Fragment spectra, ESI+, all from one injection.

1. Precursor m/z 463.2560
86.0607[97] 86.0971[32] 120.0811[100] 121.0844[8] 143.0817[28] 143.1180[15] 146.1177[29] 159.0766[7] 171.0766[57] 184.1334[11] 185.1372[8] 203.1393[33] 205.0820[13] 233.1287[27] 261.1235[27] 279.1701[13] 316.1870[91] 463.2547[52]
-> Ion C23H35N4O6+, likely [M+H]+ of C23H34N4O6; structure open. Class: Carboxylic acids and derivatives. (p = 0.97). tR 3.5 min.
Peaks: 463.2547 = C23H35N4O6+ precursor; 316.1870 = C14H26N3O5+; 279.1701 = C15H23N2O3+; 261.1235 = C14H17N2O3+; 233.1287 = C13H17N2O2+; 205.0820 = C7H13N2O5+; 203.1393 = C9H19N2O3+; 184.1334 = C10H18NO2+; 171.0766 = C7H11N2O3+; 159.0766 = C6H11N2O3+; 146.1177 = C7H16NO2+; 143.1180 = C7H15N2O+; 143.0817 = C6H11N2O2+; 120.0811 = C8H10N+; 86.0971 = C5H12N+; 86.0607 = C4H8NO+

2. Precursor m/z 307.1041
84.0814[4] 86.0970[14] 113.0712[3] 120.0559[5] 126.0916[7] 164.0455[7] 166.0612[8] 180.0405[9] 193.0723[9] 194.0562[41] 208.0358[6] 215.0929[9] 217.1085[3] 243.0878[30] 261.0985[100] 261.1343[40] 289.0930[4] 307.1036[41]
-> Ion C13H15N4O5+, likely [M+H]+ of C13H14N4O5; structure open. Class: Carboxylic acids and derivatives. (p = 0.98). tR 3.6 min.
Peaks: 307.1036 = C13H15N4O5+ precursor; 261.0985 = C12H13N4O3+ loss of CH2O2; 243.0878 = C12H11N4O2+ loss of CH2O2 + H2O; 215.0929 = C11H11N4O+ loss of C2H4O4; 208.0358 = C8H6N3O4+ loss of C5H9NO; 194.0562 = C8H8N3O3+; 193.0723 = C8H9N4O2+; 180.0405 = C7H6N3O3+; 166.0612 = C7H8N3O2+; 164.0455 = C7H6N3O2+; 126.0916 = C7H12NO+; 120.0559 = C6H6N3+

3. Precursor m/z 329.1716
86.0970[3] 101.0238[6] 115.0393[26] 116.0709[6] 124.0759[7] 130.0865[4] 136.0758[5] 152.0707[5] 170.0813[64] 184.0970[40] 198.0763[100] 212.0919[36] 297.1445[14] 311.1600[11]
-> Ion C15H25N2O6+, likely [M+H]+ of C15H24N2O6; structure open. Class: Carboxylic acids and derivatives. (p = 1.00). tR 3.6 min.
Peaks: 311.1600 = C15H23N2O5+ loss of H2O; 297.1445 = C14H21N2O5+ loss of CH4O; 212.0919 = C10H14NO4+; 198.0763 = C9H12NO4+; 184.0970 = C9H14NO3+; 170.0813 = C8H12NO3+; 152.0707 = C8H10NO2+; 136.0758 = C8H10NO+; 124.0759 = C7H10NO+; 116.0709 = C5H10NO2+; 115.0393 = C5H7O3+; 101.0238 = C4H5O3+

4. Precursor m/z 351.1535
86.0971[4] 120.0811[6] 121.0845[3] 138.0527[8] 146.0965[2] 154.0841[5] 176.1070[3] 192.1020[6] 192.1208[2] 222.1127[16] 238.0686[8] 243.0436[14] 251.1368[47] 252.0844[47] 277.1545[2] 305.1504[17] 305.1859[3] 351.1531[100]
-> Ion C15H24N2NaO6+, likely [M+Na]+ of C15H24N2O6; structure open. Class: Carboxylic acids and derivatives. Another ion of the same compound would help confirm this. (p = 0.93). tR 3.6 min.
Peaks: 351.1531 = C15H24N2NaO6+ precursor; 277.1545 = C15H21N2O3+ loss of H3NaO3; 252.0844 = C10H15NNaO5+ loss of C5H9NO; 251.1368 = C11H20N2NaO3+; 238.0686 = C9H13NNaO5+; 222.1127 = C12H16NO3+; 192.1020 = C11H14NO2+; 176.1070 = C11H14NO+; 154.0841 = C6H13NNaO2+; 146.0965 = C10H12N+; 138.0527 = C5H9NNaO2+; 120.0811 = C8H10N+; 86.0971 = C5H12N+

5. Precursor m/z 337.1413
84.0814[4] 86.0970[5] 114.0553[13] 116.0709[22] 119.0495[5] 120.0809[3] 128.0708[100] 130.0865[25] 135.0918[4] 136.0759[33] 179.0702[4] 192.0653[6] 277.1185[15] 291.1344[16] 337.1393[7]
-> Ion C16H21N2O6+, likely [M+H]+ of C16H20N2O6; structure open. Class: Carboxylic acids and derivatives. (p = 0.96). tR 3.6 min.
Peaks: 337.1393 = C16H21N2O6+ precursor; 291.1344 = C15H19N2O4+ loss of CH2O2; 277.1185 = C14H17N2O4+ loss of C2H4O2; 192.0653 = C10H10NO3+; 179.0702 = C10H11O3+; 136.0759 = C8H10NO+; 130.0865 = C6H12NO2+; 128.0708 = C6H10NO2+; 119.0495 = C8H7O+; 116.0709 = C5H10NO2+; 114.0553 = C5H8NO2+; 86.0970 = C5H12N+; 84.0814 = C5H10N+

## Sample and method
Organism: Alteromonas
Mass spectrometer: Q Exactive
Genotype: wild type
Extract: PPL SPE, acidified to pH 2
Method: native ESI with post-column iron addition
Medium: iron-supplemented medium
Title: Altermonas Iron Limiting Media Metabolomic Profling
Tags: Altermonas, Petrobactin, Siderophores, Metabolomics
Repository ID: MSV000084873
